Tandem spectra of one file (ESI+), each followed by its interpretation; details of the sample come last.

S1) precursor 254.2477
55.0550 16 C4H7+
57.0706 15 C4H9+
60.0451 18 C2H6NO+
69.0706 29 C5H9+
71.0861 7 C5H11+
81.0702 6 C6H9+
82.9455 9
83.0860 26 C6H11+
85.0654 8 C5H9O+
89.0603 5
90.0607 5
90.9772 15
95.0859 9 C7H11+
97.1016 25 C7H13+
109.1013 10 C8H13+
111.1171 15 C8H15+
123.1169 9 C9H15+
128.9536 20
195.2109 10 C14H27+ loss of C2H5NO
212.2374 38 C14H30N+ loss of C2H2O
254.2476 100 C16H32NO+ precursor
Annotation: Composition C16H32NO+; not identified further. Elutes at 5.8 min.
Candidates, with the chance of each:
- N-[(Z)-tetradec-9-enyl]acetamide, CCCCC=CCCCCCCCCNC(C)=O as [M+H]+: 0.12
- N-(3-hydroxytetradecan-2-yl)acetamide, CCCCCCCCCCCC(O)C(C)NC(C)=O as [M+H-H2O]+: 0.07
- other: 0.81

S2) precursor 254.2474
55.0549 7 C4H7+
56.9407 5
57.0706 19 C4H9+
60.0451 17 C2H6NO+
69.0705 35 C5H9+
71.0861 9 C5H11+
80.9482 7
81.0704 9 C6H9+
82.9454 7
83.0859 28 C6H11+
85.1016 10 C6H13+
89.0603 7
95.0858 6 C7H11+
97.1015 14 C7H13+
109.1012 9 C8H13+
111.1170 16 C8H15+
118.9714 6
121.1014 7 C9H13+
123.1169 7 C9H15+
128.9535 14
195.2109 6 C14H27+ loss of C2H5NO
212.2369 26 C14H30N+ loss of C2H2O
254.2474 100 C16H32NO+ precursor
Annotation: Composition C16H32NO+; not identified further. Elutes at 6.0 min.
Candidates, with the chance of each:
- N-[(Z)-tetradec-9-enyl]acetamide, CCCCC=CCCCCCCCCNC(C)=O as [M+H]+: 0.12
- N-(3-hydroxytetradecan-2-yl)acetamide, CCCCCCCCCCCC(O)C(C)NC(C)=O as [M+H-H2O]+: 0.07
- other: 0.81

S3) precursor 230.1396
82.0736 4
148.0866 13 C8H10N3+ loss of C4H6N2
189.1134 9 C10H13N4+ loss of C2H3N
190.0970 4
199.2176 4
230.1398 100 C12H16N5+ precursor
Annotation: Composition C12H16N5+; not identified further. Elutes at 6.1 min.

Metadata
Species: Homo sapiens
Acquired on: Q Exactive
Material: blood plasma
Dataset: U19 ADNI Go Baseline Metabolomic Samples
